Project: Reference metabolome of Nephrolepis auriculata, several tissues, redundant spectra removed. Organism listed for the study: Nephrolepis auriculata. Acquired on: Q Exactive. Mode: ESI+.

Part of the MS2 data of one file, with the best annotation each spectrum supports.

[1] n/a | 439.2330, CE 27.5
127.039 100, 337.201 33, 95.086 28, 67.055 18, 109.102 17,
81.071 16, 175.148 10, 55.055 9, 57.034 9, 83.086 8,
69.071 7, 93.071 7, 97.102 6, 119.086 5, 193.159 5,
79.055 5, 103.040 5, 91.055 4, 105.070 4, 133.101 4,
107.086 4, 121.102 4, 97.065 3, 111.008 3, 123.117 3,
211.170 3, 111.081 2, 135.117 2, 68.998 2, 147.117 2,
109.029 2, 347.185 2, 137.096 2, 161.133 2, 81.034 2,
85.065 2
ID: Likely formula C23H34O8 ([M+H]+, ion C23H35O8+).
Peaks: 55.055 C4H7+ | 57.034 C3H5O+ | 67.055 C5H7+ | 69.071 C5H9+ | 79.055 C6H7+ | 81.071 C6H9+ | 83.086 C6H11+ | 91.055 C7H7+ | 93.071 C7H9+ | 95.086 C7H11+ | 97.102 C7H13+ | 103.040 C4H7O3+ | 105.070 C8H9+ | 109.102 C8H13+ | 119.086 C9H11+ | 127.039 C6H7O3+ | 133.101 C10H13+ | 175.148 C13H19+ | 193.159 C13H21O+

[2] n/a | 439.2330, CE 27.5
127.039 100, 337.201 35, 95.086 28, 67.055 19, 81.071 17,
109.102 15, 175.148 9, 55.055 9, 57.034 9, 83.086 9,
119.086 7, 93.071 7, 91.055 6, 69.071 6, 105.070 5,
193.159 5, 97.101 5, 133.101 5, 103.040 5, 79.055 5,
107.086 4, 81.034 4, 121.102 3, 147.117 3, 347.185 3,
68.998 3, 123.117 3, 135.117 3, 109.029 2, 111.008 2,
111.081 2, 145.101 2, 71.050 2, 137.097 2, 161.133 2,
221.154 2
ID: Likely formula C23H34O8 ([M+H]+, ion C23H35O8+).
Peaks: 55.055 C4H7+ | 57.034 C3H5O+ | 67.055 C5H7+ | 69.071 C5H9+ | 79.055 C6H7+ | 81.071 C6H9+ | 83.086 C6H11+ | 91.055 C7H7+ | 93.071 C7H9+ | 95.086 C7H11+ | 97.101 C7H13+ | 103.040 C4H7O3+ | 105.070 C8H9+ | 107.086 C8H11+ | 109.102 C8H13+ | 119.086 C9H11+ | 127.039 C6H7O3+ | 133.101 C10H13+ | 175.148 C13H19+ | 193.159 C13H21O+ | 337.201 C19H29O5+

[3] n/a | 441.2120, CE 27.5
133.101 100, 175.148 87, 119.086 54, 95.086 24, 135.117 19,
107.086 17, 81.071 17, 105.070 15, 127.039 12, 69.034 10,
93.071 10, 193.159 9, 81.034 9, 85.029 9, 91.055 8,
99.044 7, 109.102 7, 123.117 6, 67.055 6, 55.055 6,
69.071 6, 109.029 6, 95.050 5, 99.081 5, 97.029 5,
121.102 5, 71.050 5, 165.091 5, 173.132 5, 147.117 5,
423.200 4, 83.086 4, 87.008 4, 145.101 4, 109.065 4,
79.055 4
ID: Ion formula C22H33O9+; adduct and structure open.
Peaks: 55.055 C4H7+ | 67.055 C5H7+ | 69.034 C4H5O+ | 69.071 C5H9+ | 71.050 C4H7O+ | 81.034 C5H5O+ | 81.071 C6H9+ | 83.086 C6H11+ | 85.029 C4H5O2+ | 87.008 C3H3O3+ | 91.055 C7H7+ | 93.071 C7H9+ | 95.050 C6H7O+ | 95.086 C7H11+ | 97.029 C5H5O2+ | 99.044 C5H7O2+ | 99.081 C6H11O+ | 105.070 C8H9+ | 107.086 C8H11+ | 109.029 C6H5O2+ | 109.065 C7H9O+ | 109.102 C8H13+ | 119.086 C9H11+ | 121.102 C9H13+ | 123.117 C9H15+ | 127.039 C6H7O3+ | 133.101 C10H13+ | 135.117 C10H15+ | 145.101 C11H13+ | 147.117 C11H15+ | 165.091 C10H13O2+ | 173.132 C13H17+ | 175.148 C13H19+ | 193.159 C13H21O+

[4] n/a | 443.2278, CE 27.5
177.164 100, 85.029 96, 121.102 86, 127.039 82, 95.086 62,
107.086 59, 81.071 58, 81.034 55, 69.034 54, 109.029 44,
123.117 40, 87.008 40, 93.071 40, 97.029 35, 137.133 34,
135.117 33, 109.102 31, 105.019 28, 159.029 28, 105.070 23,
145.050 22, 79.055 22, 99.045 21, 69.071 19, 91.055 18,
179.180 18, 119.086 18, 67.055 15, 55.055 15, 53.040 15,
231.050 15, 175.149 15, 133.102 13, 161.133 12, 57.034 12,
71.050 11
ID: Ion formula C22H35O9+; adduct and structure open.
Peaks: 53.040 C4H5+ | 55.055 C4H7+ | 57.034 C3H5O+ | 67.055 C5H7+ | 69.034 C4H5O+ | 69.071 C5H9+ | 71.050 C4H7O+ | 79.055 C6H7+ | 81.034 C5H5O+ | 81.071 C6H9+ | 85.029 C4H5O2+ | 87.008 C3H3O3+ | 91.055 C7H7+ | 93.071 C7H9+ | 95.086 C7H11+ | 97.029 C5H5O2+ | 99.045 C5H7O2+ | 105.019 C3H5O4+ | 105.070 C8H9+ | 107.086 C8H11+ | 109.029 C6H5O2+ | 109.102 C8H13+ | 119.086 C9H11+ | 121.102 C9H13+ | 123.117 C9H15+ | 127.039 C6H7O3+ | 133.102 C10H13+ | 135.117 C10H15+ | 137.133 C10H17+ | 145.050 C6H9O4+ | 159.029 C6H7O5+ | 161.133 C12H17+ | 175.149 C13H19+ | 177.164 C13H21+ | 179.180 C13H23+

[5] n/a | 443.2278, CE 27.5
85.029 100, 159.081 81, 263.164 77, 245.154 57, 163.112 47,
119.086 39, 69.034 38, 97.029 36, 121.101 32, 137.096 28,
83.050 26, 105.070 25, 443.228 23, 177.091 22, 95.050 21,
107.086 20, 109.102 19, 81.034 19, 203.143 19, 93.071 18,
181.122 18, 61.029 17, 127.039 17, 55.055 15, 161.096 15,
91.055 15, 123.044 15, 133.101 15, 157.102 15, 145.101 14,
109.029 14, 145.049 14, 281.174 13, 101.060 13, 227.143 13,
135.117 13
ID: Ion formula C22H35O9+; adduct and structure open.
Peaks: 55.055 C4H7+ | 61.029 C2H5O2+ | 69.034 C4H5O+ | 81.034 C5H5O+ | 83.050 C5H7O+ | 85.029 C4H5O2+ | 91.055 C7H7+ | 93.071 C7H9+ | 95.050 C6H7O+ | 97.029 C5H5O2+ | 101.060 C5H9O2+ | 105.070 C8H9+ | 107.086 C8H11+ | 109.029 C6H5O2+ | 109.102 C8H13+ | 119.086 C9H11+ | 121.101 C9H13+ | 123.044 C7H7O2+ | 127.039 C6H7O3+ | 133.101 C10H13+ | 135.117 C10H15+ | 137.096 C9H13O+ | 145.049 C6H9O4+ | 145.101 C11H13+ | 157.102 C12H13+ | 159.081 C11H11O+ | 161.096 C11H13O+ | 163.112 C11H15O+ | 177.091 C11H13O2+ | 181.122 C11H17O2+ | 203.143 C14H19O+ | 227.143 C16H19O+ | 245.154 C16H21O2+ | 263.164 C16H23O3+ | 443.228 C22H35O9+ (precursor)

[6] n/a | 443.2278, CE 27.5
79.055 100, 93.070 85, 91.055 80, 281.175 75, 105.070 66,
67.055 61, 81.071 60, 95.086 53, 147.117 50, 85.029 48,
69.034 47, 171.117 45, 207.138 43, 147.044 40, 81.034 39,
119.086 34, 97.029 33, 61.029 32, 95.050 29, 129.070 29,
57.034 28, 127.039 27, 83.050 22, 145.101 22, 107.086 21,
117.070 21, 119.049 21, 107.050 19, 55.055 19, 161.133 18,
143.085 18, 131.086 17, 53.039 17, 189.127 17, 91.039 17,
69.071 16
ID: Ion formula C22H35O9+; adduct and structure open.
Peaks: 53.039 C4H5+ | 55.055 C4H7+ | 57.034 C3H5O+ | 61.029 C2H5O2+ | 67.055 C5H7+ | 69.034 C4H5O+ | 69.071 C5H9+ | 79.055 C6H7+ | 81.034 C5H5O+ | 81.071 C6H9+ | 83.050 C5H7O+ | 85.029 C4H5O2+ | 91.039 C3H7O3+ | 91.055 C7H7+ | 93.070 C7H9+ | 95.050 C6H7O+ | 95.086 C7H11+ | 97.029 C5H5O2+ | 105.070 C8H9+ | 107.050 C7H7O+ | 107.086 C8H11+ | 117.070 C9H9+ | 119.049 C8H7O+ | 119.086 C9H11+ | 127.039 C6H7O3+ | 129.070 C10H9+ | 131.086 C10H11+ | 143.085 C11H11+ | 145.101 C11H13+ | 147.044 C9H7O2+ | 147.117 C11H15+ | 161.133 C12H17+ | 171.117 C13H15+ | 189.127 C13H17O+ | 207.138 C13H19O2+ | 281.175 C16H25O4+

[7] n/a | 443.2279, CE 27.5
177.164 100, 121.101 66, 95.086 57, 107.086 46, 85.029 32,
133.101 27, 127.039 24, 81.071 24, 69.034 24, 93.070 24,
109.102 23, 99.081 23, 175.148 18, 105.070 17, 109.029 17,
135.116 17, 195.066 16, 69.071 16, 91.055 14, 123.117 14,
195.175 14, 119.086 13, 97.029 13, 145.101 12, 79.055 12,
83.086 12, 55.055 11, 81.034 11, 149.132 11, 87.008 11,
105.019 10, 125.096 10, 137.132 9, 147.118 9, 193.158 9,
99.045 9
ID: Likely formula C22H34O9 ([M+H]+, ion C22H35O9+).
Peaks: 55.055 C4H7+ | 69.034 C4H5O+ | 69.071 C5H9+ | 79.055 C6H7+ | 81.034 C5H5O+ | 81.071 C6H9+ | 83.086 C6H11+ | 85.029 C4H5O2+ | 87.008 C3H3O3+ | 91.055 C7H7+ | 93.070 C7H9+ | 95.086 C7H11+ | 97.029 C5H5O2+ | 99.045 C5H7O2+ | 99.081 C6H11O+ | 105.019 C3H5O4+ | 105.070 C8H9+ | 107.086 C8H11+ | 109.029 C6H5O2+ | 109.102 C8H13+ | 119.086 C9H11+ | 121.101 C9H13+ | 123.117 C9H15+ | 125.096 C8H13O+ | 127.039 C6H7O3+ | 133.101 C10H13+ | 135.116 C10H15+ | 137.132 C10H17+ | 145.101 C11H13+ | 147.118 C11H15+ | 149.132 C11H17+ | 175.148 C13H19+ | 177.164 C13H21+ | 193.158 C13H21O+ | 195.066 C10H11O4+ | 195.175 C13H23O+

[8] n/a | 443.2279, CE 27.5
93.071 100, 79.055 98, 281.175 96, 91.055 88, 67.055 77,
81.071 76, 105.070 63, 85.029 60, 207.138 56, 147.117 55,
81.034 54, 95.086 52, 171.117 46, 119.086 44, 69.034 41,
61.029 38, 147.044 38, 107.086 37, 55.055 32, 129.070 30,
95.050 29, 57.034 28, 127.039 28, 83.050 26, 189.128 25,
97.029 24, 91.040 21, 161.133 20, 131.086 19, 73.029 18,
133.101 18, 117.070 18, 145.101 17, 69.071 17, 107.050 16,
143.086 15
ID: Ion formula C22H35O9+; adduct and structure open.
Peaks: 55.055 C4H7+ | 57.034 C3H5O+ | 61.029 C2H5O2+ | 67.055 C5H7+ | 69.034 C4H5O+ | 69.071 C5H9+ | 73.029 C3H5O2+ | 79.055 C6H7+ | 81.034 C5H5O+ | 81.071 C6H9+ | 83.050 C5H7O+ | 85.029 C4H5O2+ | 91.040 C3H7O3+ | 91.055 C7H7+ | 93.071 C7H9+ | 95.050 C6H7O+ | 95.086 C7H11+ | 97.029 C5H5O2+ | 105.070 C8H9+ | 107.050 C7H7O+ | 107.086 C8H11+ | 117.070 C9H9+ | 119.086 C9H11+ | 127.039 C6H7O3+ | 129.070 C10H9+ | 131.086 C10H11+ | 133.101 C10H13+ | 143.086 C11H11+ | 145.101 C11H13+ | 147.044 C9H7O2+ | 147.117 C11H15+ | 161.133 C12H17+ | 171.117 C13H15+ | 189.128 C13H17O+ | 207.138 C13H19O2+ | 281.175 C16H25O4+

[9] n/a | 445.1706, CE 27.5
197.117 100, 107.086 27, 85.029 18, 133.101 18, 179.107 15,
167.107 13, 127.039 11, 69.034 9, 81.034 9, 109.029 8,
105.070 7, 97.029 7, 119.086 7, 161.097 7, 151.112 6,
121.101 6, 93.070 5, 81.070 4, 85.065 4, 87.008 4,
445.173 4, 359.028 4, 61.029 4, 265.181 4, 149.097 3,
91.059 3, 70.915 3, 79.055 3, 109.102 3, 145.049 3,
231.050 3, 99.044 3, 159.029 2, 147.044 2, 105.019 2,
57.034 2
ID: Likely formula C20H28O11 ([M+H]+, ion C20H29O11+).
Peaks: 69.034 C4H5O+ | 81.034 C5H5O+ | 81.070 C6H9+ | 85.029 C4H5O2+ | 85.065 C5H9O+ | 87.008 C3H3O3+ | 93.070 C7H9+ | 97.029 C5H5O2+ | 105.070 C8H9+ | 107.086 C8H11+ | 109.029 C6H5O2+ | 119.086 C9H11+ | 121.101 C9H13+ | 127.039 C6H7O3+ | 133.101 C10H13+ | 151.112 C10H15O+ | 161.097 C11H13O+ | 167.107 C10H15O2+ | 179.107 C11H15O2+ | 197.117 C11H17O3+ | 445.173 C20H29O11+ (precursor)
Candidates for C20H28O11 [M+H]+, with the chance of each: CC1(C)CC(OC2OC(COC(=O)CC(=O)O)C(O)C(O)C2O)CC2(C)OC(=O)C=C12 (in silico): 11% | none of these: 89%

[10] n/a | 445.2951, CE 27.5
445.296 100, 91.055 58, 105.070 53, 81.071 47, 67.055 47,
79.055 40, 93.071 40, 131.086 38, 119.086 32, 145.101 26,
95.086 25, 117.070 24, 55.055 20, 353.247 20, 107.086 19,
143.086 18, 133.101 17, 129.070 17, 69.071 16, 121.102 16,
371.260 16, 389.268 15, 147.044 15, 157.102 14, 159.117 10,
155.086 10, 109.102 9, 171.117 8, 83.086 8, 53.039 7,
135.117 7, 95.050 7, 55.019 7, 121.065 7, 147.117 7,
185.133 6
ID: Ion formula C27H41O5+; adduct and structure open.
Peaks: 53.039 C4H5+ | 55.019 C3H3O+ | 55.055 C4H7+ | 67.055 C5H7+ | 69.071 C5H9+ | 79.055 C6H7+ | 81.071 C6H9+ | 83.086 C6H11+ | 91.055 C7H7+ | 93.071 C7H9+ | 95.050 C6H7O+ | 95.086 C7H11+ | 105.070 C8H9+ | 107.086 C8H11+ | 109.102 C8H13+ | 117.070 C9H9+ | 119.086 C9H11+ | 121.065 C8H9O+ | 121.102 C9H13+ | 129.070 C10H9+ | 131.086 C10H11+ | 133.101 C10H13+ | 135.117 C10H15+ | 143.086 C11H11+ | 145.101 C11H13+ | 147.044 C9H7O2+ | 147.117 C11H15+ | 155.086 C12H11+ | 157.102 C12H13+ | 159.117 C12H15+ | 171.117 C13H15+ | 185.133 C14H17+ | 371.260 C24H35O3+ (loss of C3H6O2) | 445.296 C27H41O5+ (precursor)

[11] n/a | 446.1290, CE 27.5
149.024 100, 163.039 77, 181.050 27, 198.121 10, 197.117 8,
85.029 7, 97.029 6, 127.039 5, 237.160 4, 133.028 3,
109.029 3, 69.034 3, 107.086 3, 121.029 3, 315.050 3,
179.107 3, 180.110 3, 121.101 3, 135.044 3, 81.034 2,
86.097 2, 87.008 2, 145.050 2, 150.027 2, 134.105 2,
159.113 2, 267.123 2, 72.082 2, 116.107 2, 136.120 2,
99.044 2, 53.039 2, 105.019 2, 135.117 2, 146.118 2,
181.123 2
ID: Likely formula C18H20O12 ([M+NH4]+, ion C18H24NO12+).
Peaks: 85.029 C4H5O2+ | 97.029 C5H5O2+ | 127.039 C6H7O3+ | 149.024 C8H5O3+ | 163.039 C9H7O3+ | 181.050 C9H9O4+ | 197.117 C11H17O3+
Candidates for C18H20O12 [M+NH4]+, with the chance of each: COC(=O)c1ccccc1C(=O)OC1OC(COC(=O)CC(=O)O)C(O)C(O)C1O (in silico): 16% | none of these: 84%

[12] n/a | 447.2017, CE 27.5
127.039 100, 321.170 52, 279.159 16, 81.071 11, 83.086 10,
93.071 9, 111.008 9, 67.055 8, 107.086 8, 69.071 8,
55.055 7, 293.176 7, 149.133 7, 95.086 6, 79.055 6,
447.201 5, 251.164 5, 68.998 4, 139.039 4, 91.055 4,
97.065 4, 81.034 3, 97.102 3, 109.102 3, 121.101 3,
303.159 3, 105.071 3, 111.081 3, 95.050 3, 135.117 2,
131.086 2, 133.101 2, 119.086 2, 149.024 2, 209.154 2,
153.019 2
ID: Likely formula C24H30O8 ([M+H]+, ion C24H31O8+).
Peaks: 55.055 C4H7+ | 67.055 C5H7+ | 68.998 C3HO2+ | 69.071 C5H9+ | 79.055 C6H7+ | 81.071 C6H9+ | 83.086 C6H11+ | 93.071 C7H9+ | 95.086 C7H11+ | 107.086 C8H11+ | 111.008 C5H3O3+ | 127.039 C6H7O3+ | 139.039 C7H7O3+ | 149.133 C11H17+ | 251.164 C15H23O3+ | 279.159 C16H23O4+ | 293.176 C17H25O4+ | 321.170 C18H25O5+ | 447.201 C24H31O8+ (precursor)
Candidates for C24H30O8 [M+H]+, with the chance of each: bis(3,5-dihydroxyphenyl) dodecanedioate, O=C(CCCCCCCCCCC(=O)Oc1cc(O)cc(O)c1)Oc1cc(O)cc(O)c1: 7% | Cc1cc(O)c(C(=O)CCCCCCCCCCC(=O)c2c(O)cc(C)oc2=O)c(=O)o1: 4% | none of these: 89%

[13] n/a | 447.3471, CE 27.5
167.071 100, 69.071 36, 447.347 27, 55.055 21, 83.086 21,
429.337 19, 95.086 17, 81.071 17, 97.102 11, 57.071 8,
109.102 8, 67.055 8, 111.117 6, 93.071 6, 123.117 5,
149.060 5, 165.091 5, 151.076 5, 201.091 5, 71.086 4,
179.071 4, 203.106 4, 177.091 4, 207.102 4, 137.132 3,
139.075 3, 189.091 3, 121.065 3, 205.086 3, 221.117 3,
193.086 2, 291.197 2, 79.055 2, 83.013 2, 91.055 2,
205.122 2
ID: Ion formula C28H47O4+; adduct and structure open.
Peaks: 55.055 C4H7+ | 57.071 C4H9+ | 67.055 C5H7+ | 69.071 C5H9+ | 71.086 C5H11+ | 81.071 C6H9+ | 83.086 C6H11+ | 93.071 C7H9+ | 95.086 C7H11+ | 97.102 C7H13+ | 109.102 C8H13+ | 111.117 C8H15+ | 123.117 C9H15+ | 149.060 C9H9O2+ | 151.076 C9H11O2+ | 165.091 C10H13O2+ | 167.071 C9H11O3+ | 179.071 C10H11O3+ | 201.091 C13H13O2+ | 429.337 C28H45O3+ (loss of H2O) | 447.347 C28H47O4+ (precursor)

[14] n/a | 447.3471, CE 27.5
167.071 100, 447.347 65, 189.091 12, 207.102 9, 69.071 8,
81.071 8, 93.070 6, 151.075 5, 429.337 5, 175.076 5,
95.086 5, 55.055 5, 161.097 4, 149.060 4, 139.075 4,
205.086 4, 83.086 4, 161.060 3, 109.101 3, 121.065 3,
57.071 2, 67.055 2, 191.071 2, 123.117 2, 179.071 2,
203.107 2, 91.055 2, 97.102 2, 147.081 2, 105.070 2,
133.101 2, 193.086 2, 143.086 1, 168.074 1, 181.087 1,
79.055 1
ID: Ion formula C28H47O4+; adduct and structure open.
Peaks: 55.055 C4H7+ | 69.071 C5H9+ | 81.071 C6H9+ | 93.070 C7H9+ | 95.086 C7H11+ | 151.075 C9H11O2+ | 161.097 C11H13O+ | 167.071 C9H11O3+ | 175.076 C11H11O2+ | 189.091 C12H13O2+ | 207.102 C12H15O3+ | 429.337 C28H45O3+ (loss of H2O) | 447.347 C28H47O4+ (precursor)

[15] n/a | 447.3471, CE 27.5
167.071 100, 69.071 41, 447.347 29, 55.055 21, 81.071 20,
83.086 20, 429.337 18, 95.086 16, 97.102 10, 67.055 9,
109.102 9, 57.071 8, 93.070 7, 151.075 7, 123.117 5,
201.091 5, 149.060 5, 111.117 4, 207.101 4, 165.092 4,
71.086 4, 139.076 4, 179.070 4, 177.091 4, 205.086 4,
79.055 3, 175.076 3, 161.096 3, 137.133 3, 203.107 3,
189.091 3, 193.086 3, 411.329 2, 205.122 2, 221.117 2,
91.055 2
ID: Ion formula C28H47O4+; adduct and structure open.
Peaks: 55.055 C4H7+ | 57.071 C4H9+ | 67.055 C5H7+ | 69.071 C5H9+ | 81.071 C6H9+ | 83.086 C6H11+ | 93.070 C7H9+ | 95.086 C7H11+ | 97.102 C7H13+ | 109.102 C8H13+ | 111.117 C8H15+ | 123.117 C9H15+ | 149.060 C9H9O2+ | 151.075 C9H11O2+ | 165.092 C10H13O2+ | 167.071 C9H11O3+ | 201.091 C13H13O2+ | 429.337 C28H45O3+ (loss of H2O) | 447.347 C28H47O4+ (precursor)

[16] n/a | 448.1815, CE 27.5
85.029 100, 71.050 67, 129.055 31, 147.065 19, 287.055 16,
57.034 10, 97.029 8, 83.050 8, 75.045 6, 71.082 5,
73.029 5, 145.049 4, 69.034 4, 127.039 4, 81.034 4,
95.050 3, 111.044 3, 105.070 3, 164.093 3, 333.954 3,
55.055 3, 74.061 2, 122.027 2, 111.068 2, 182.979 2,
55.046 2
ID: Likely formula C19H26O11 ([M+NH4]+, ion C19H30NO11+).
Peaks: 57.034 C3H5O+ | 71.050 C4H7O+ | 73.029 C3H5O2+ | 75.045 C3H7O2+ | 83.050 C5H7O+ | 85.029 C4H5O2+ | 97.029 C5H5O2+ | 129.055 C6H9O3+ | 145.049 C6H9O4+ | 147.065 C6H11O4+
Candidates for C19H26O11 [M+NH4]+, with the chance of each: CC1OC(OCC2OC(OC(=O)c3ccccc3)C(O)C(O)C2O)C(O)C(O)C1O (in silico): 11% | none of these: 89%

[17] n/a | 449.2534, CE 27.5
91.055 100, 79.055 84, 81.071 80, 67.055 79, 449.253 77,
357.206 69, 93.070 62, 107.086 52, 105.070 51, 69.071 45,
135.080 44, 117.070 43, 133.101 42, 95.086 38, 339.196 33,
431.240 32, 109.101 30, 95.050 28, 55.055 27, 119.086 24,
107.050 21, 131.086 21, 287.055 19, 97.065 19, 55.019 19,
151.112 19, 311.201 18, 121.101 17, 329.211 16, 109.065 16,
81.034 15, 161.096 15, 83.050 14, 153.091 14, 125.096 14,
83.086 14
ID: Ion formula C25H37O7+; adduct and structure open.
Peaks: 55.019 C3H3O+ | 55.055 C4H7+ | 67.055 C5H7+ | 69.071 C5H9+ | 79.055 C6H7+ | 81.034 C5H5O+ | 81.071 C6H9+ | 83.050 C5H7O+ | 83.086 C6H11+ | 91.055 C7H7+ | 93.070 C7H9+ | 95.050 C6H7O+ | 95.086 C7H11+ | 97.065 C6H9O+ | 105.070 C8H9+ | 107.050 C7H7O+ | 107.086 C8H11+ | 109.065 C7H9O+ | 109.101 C8H13+ | 117.070 C9H9+ | 119.086 C9H11+ | 121.101 C9H13+ | 125.096 C8H13O+ | 131.086 C10H11+ | 133.101 C10H13+ | 135.080 C9H11O+ | 151.112 C10H15O+ | 153.091 C9H13O2+ | 161.096 C11H13O+ | 311.201 C21H27O2+ | 339.196 C22H27O3+ | 449.253 C25H37O7+ (precursor)

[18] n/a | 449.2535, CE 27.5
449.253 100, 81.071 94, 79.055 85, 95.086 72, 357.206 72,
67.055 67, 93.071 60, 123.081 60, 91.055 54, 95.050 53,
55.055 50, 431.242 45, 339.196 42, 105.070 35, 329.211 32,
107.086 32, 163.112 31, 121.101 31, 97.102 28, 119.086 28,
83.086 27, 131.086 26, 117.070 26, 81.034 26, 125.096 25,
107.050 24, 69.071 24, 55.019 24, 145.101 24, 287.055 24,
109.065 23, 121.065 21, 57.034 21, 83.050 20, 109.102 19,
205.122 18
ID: Ion formula C25H37O7+; adduct and structure open.
Peaks: 55.019 C3H3O+ | 55.055 C4H7+ | 57.034 C3H5O+ | 67.055 C5H7+ | 69.071 C5H9+ | 79.055 C6H7+ | 81.034 C5H5O+ | 81.071 C6H9+ | 83.050 C5H7O+ | 83.086 C6H11+ | 91.055 C7H7+ | 93.071 C7H9+ | 95.050 C6H7O+ | 95.086 C7H11+ | 97.102 C7H13+ | 105.070 C8H9+ | 107.050 C7H7O+ | 107.086 C8H11+ | 109.065 C7H9O+ | 109.102 C8H13+ | 117.070 C9H9+ | 119.086 C9H11+ | 121.065 C8H9O+ | 121.101 C9H13+ | 123.081 C8H11O+ | 125.096 C8H13O+ | 131.086 C10H11+ | 145.101 C11H13+ | 163.112 C11H15O+ | 205.122 C13H17O2+ | 329.211 C21H29O3+ | 339.196 C22H27O3+ | 357.206 C22H29O4+ (loss of C3H8O3) | 449.253 C25H37O7+ (precursor)
